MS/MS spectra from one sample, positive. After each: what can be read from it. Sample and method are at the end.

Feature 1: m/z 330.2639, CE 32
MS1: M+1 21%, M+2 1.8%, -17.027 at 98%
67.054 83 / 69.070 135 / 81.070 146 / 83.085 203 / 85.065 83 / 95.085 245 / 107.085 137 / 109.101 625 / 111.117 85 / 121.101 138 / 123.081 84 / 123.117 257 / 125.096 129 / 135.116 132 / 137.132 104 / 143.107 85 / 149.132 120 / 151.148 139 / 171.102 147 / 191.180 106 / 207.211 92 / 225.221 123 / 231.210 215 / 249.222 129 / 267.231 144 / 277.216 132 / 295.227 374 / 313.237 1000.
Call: Likely formula C18H32O4 ([M+NH4]+, ion C18H36NO4+). tR 143 s.
Peak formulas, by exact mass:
  313.237 C18H33O4+ (loss of NH3)
  295.227 C18H31O3+ (loss of H2O + NH3)
  277.216 C18H29O2+ (loss of 2 H2O + NH3)
  267.231 C17H31O2+ (loss of CH5NO2)
  249.222 C17H29O+ (loss of CH7NO3)
  231.210 C17H27+ (loss of CH9NO4)
  225.221 C15H29O+ (loss of C3H7NO3)
  207.211 C15H27+ (loss of C3H9NO4)
  171.102 C9H15O3+ (loss of C9H21NO)
  151.148 C11H19+ (loss of C7H17NO4)
  149.132 C11H17+ (loss of C7H19NO4)
  143.107 C8H15O2+ (loss of C10H21NO2)
  137.132 C10H17+ (loss of C8H19NO4)
  135.116 C10H15+ (loss of C8H21NO4)
  125.096 C8H13O+
  111.117 C8H15+
  109.101 C8H13+
  107.085 C8H11+
  95.085 C7H11+
  85.065 C5H9O+
  83.085 C6H11+
  81.070 C6H9+
  69.070 C5H9+
  67.054 C5H7+

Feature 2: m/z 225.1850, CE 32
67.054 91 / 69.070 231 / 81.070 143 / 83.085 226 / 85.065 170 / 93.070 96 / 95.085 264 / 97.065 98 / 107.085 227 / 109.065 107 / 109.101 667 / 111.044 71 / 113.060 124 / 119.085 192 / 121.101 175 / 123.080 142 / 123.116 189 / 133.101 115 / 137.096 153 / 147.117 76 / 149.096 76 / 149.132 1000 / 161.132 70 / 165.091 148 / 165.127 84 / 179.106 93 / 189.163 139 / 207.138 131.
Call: Composition C14H25O2+; not identified further. tR 142 s.
Peak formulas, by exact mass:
  189.163 C14H21+ (loss of 2 H2O)
  165.127 C11H17O+ (loss of C3H8O)
  161.132 C12H17+ (loss of C2H8O2)
  149.132 C11H17+ (loss of C3H8O2)
  147.117 C11H15+ (loss of C3H10O2)
  137.096 C9H13O+ (loss of C5H12O)
  119.085 C9H11+ (loss of C5H14O2)
  113.060 C6H9O2+ (loss of C8H16)
  111.044 C6H7O2+ (loss of C8H18)
  109.101 C8H13+ (loss of C6H12O2)
  109.065 C7H9O+ (loss of C7H16O)
  107.085 C8H11+ (loss of C6H14O2)
  97.065 C6H9O+ (loss of C8H16O)
  95.085 C7H11+ (loss of C7H14O2)
  93.070 C7H9+ (loss of C7H16O2)
  85.065 C5H9O+ (loss of C9H16O)
  83.085 C6H11+ (loss of C8H14O2)
  81.070 C6H9+ (loss of C8H16O2)
  69.070 C5H9+ (loss of C9H16O2)
  67.054 C5H7+ (loss of C9H18O2)

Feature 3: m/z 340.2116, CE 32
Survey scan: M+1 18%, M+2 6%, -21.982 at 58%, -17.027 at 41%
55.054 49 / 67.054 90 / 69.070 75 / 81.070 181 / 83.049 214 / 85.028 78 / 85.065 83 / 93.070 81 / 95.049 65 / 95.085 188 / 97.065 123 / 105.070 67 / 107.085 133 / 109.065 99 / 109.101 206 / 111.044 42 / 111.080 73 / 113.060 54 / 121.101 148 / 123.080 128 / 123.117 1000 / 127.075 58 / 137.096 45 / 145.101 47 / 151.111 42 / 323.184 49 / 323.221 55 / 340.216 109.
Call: Composition C18H30NO5+; not identified further. tR 142 s.
Peak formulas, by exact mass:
  323.184 C18H27O5+ (loss of NH3)
  151.111 C10H15O+ (loss of C8H15NO4)
  145.101 C11H13+ (loss of C7H17NO5)
  137.096 C9H13O+
  127.075 C7H11O2+
  113.060 C6H9O2+
  111.080 C7H11O+
  111.044 C6H7O2+
  109.101 C8H13+
  109.065 C7H9O+
  107.085 C8H11+
  105.070 C8H9+
  97.065 C6H9O+
  95.085 C7H11+
  95.049 C6H7O+
  93.070 C7H9+
  85.065 C5H9O+
  85.028 C4H5O2+
  83.049 C5H7O+
  81.070 C6H9+
  69.070 C5H9+
  67.054 C5H7+
  55.054 C4H7+

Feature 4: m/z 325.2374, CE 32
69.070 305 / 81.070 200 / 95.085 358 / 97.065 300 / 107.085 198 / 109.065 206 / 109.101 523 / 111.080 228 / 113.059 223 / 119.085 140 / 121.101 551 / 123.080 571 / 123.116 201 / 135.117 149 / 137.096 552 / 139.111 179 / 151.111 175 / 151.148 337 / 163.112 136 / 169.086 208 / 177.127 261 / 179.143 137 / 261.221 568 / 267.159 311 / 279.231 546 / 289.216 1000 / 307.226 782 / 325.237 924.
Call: Composition C19H33O4+; not identified further. tR 144 s.
Peak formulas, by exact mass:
  325.237 C19H33O4+ (precursor)
  307.226 C19H31O3+ (loss of H2O)
  289.216 C19H29O2+ (loss of 2 H2O)
  279.231 C18H31O2+ (loss of CH2O2)
  267.159 C15H23O4+ (loss of C4H10)
  261.221 C18H29O+ (loss of CH2O2 + H2O)
  179.143 C12H19O+ (loss of C7H14O3)
  177.127 C12H17O+ (loss of C7H16O3)
  169.086 C9H13O3+ (loss of C10H20O)
  163.112 C11H15O+ (loss of C8H18O3)
  151.148 C11H19+ (loss of C8H14O4)
  151.111 C10H15O+ (loss of C9H18O3)
  139.111 C9H15O+ (loss of C10H18O3)
  137.096 C9H13O+ (loss of C10H20O3)
  135.117 C10H15+ (loss of C9H18O4)
  119.085 C9H11+
  113.059 C6H9O2+
  111.080 C7H11O+
  109.101 C8H13+
  109.065 C7H9O+
  107.085 C8H11+
  97.065 C6H9O+
  95.085 C7H11+
  81.070 C6H9+
  69.070 C5H9+

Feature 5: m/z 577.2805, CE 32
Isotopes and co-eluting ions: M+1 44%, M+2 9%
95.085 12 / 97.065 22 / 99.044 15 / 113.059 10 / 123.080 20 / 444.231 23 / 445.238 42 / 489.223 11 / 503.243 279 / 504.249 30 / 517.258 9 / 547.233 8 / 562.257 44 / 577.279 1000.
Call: Likely formula C35H36N4O4 ([M+H]+, ion C35H37N4O4+). tR 144 s.
Chance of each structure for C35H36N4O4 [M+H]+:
  C=CC1=C(C)C2=NC1=CC1=NC(=CC3=NC(=CC4=NC(=C2)C(C)=C4CCC(=O)O)C(CCC(=O)OC)=C3C)C(CC)=C1C (in silico), p=4%
  C=CC1=C(C)c2cc3[nH]c(cc4nc(cc5[nH]c(cc1[n+]2[CH2-])c(C)c5C=C)C(C)=C4CCC(=O)O)c(CCC(=O)O)c3C, p=3%
  C=Cc1c(C)c2cc3[nH]c(cc4nc(cc5nc(cc1[nH]2)C(C)=C5CCC(=O)O)C(CCC(=O)OC)=C4C)c(C)c3C=C, p=3%
  something else, p=90%
Peak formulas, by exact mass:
  577.279 C35H37N4O4+ (precursor)
  562.257 C34H34N4O4+•
  504.249 C34H34NO3+ (loss of CH3N3O)
  503.243 C32H31N4O2+ (loss of C3H6O2)
  445.238 C30H29N4+ (loss of C5H8O4)
  99.044 C5H7O2+
  97.065 C6H9O+
  95.085 C7H11+

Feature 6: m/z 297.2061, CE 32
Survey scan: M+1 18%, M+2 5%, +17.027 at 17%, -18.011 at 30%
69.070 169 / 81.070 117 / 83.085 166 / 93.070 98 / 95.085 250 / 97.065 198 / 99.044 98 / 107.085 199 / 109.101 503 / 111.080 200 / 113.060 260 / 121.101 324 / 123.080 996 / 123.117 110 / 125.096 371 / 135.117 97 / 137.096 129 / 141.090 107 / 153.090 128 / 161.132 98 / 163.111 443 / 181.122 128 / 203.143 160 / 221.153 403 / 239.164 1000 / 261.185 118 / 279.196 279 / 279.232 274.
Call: Tentative composition C17H29O4+. tR 144 s.
Peak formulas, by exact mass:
  279.196 C17H27O3+ (loss of H2O)
  261.185 C17H25O2+ (loss of 2 H2O)
  239.164 C14H23O3+ (loss of C3H6O)
  221.153 C14H21O2+ (loss of C3H8O2)
  203.143 C14H19O+ (loss of C3H10O3)
  181.122 C11H17O2+ (loss of C6H12O2)
  163.111 C11H15O+ (loss of C6H14O3)
  161.132 C12H17+ (loss of C5H12O4)
  153.090 C9H13O2+ (loss of C8H16O2)
  141.090 C8H13O2+ (loss of C9H16O2)
  137.096 C9H13O+ (loss of C8H16O3)
  135.117 C10H15+ (loss of C7H14O4)
  125.096 C8H13O+ (loss of C9H16O3)
  113.060 C6H9O2+ (loss of C11H20O2)
  111.080 C7H11O+ (loss of C10H18O3)
  109.101 C8H13+ (loss of C9H16O4)
  107.085 C8H11+ (loss of C9H18O4)
  99.044 C5H7O2+ (loss of C12H22O2)
  97.065 C6H9O+
  95.085 C7H11+
  93.070 C7H9+
  83.085 C6H11+
  81.070 C6H9+
  69.070 C5H9+

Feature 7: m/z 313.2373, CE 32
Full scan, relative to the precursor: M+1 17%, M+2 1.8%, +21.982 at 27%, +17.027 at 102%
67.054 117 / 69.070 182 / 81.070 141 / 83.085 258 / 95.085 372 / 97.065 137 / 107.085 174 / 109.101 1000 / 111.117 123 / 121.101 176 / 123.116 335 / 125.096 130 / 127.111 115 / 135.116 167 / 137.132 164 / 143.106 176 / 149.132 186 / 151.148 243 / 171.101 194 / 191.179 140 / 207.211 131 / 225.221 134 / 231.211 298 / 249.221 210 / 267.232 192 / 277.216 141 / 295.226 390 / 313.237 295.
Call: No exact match. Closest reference: Nephrosteranic acid, CCCCCCCCCCCC1OC(=O)C(C)C1C(=O)O ([M+H]+ 299.2217), shifted by +14.0157 (+CH2). Ion C18H33O4+, neutral C18H32O4. The link is tentative. May be an in-source fragment of scan 1. tR 143 s.
Peak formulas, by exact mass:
  313.237 C18H33O4+ (precursor)
  295.226 C18H31O3+ (loss of H2O)
  277.216 C18H29O2+ (loss of 2 H2O)
  249.221 C17H29O+ (loss of CH2O2 + H2O)
  231.211 C17H27+ (loss of CH6O4)
  207.211 C15H27+ (loss of C3H6O4)
  191.179 C14H23+ (loss of C4H10O4)
  151.148 C11H19+ (loss of C7H14O4)
  149.132 C11H17+ (loss of C7H16O4)
  137.132 C10H17+ (loss of C8H16O4)
  135.116 C10H15+ (loss of C8H18O4)
  125.096 C8H13O+ (loss of C10H20O3)
  111.117 C8H15+
  109.101 C8H13+
  107.085 C8H11+
  97.065 C6H9O+
  95.085 C7H11+
  83.085 C6H11+
  81.070 C6H9+
  69.070 C5H9+
  67.054 C5H7+

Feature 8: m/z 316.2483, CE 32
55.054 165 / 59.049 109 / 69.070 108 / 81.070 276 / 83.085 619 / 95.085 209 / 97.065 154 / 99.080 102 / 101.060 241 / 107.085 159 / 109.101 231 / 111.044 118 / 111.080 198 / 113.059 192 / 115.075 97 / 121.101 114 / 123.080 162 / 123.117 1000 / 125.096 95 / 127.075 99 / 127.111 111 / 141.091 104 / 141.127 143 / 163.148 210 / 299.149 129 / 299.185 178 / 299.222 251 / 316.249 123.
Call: Likely formula C17H30O4 ([M+NH4]+, ion C17H34NO4+). tR 141 s.
Peak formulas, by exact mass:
  316.249 C17H34NO4+ (precursor)
  299.222 C17H31O4+ (loss of NH3)
  163.148 C12H19+ (loss of C5H15NO4)
  141.127 C9H17O+ (loss of C8H17NO3)
  141.091 C8H13O2+ (loss of C9H21NO2)
  127.111 C8H15O+ (loss of C9H19NO3)
  127.075 C7H11O2+ (loss of C10H23NO2)
  125.096 C8H13O+ (loss of C9H21NO3)
  115.075 C6H11O2+
  113.059 C6H9O2+
  111.080 C7H11O+
  111.044 C6H7O2+
  109.101 C8H13+
  107.085 C8H11+
  101.060 C5H9O2+
  99.080 C6H11O+
  97.065 C6H9O+
  95.085 C7H11+
  83.085 C6H11+
  81.070 C6H9+
  69.070 C5H9+
  59.049 C3H7O+
  55.054 C4H7+

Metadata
Organism: Mus musculus
MS platform: Thermo Q Exactive HF hybrid Orbitrap
Medium: standard chow diet
Material: liver
Dataset: Untargeted lipidomics of WT and Cyp2c44(-/-) mice liver.
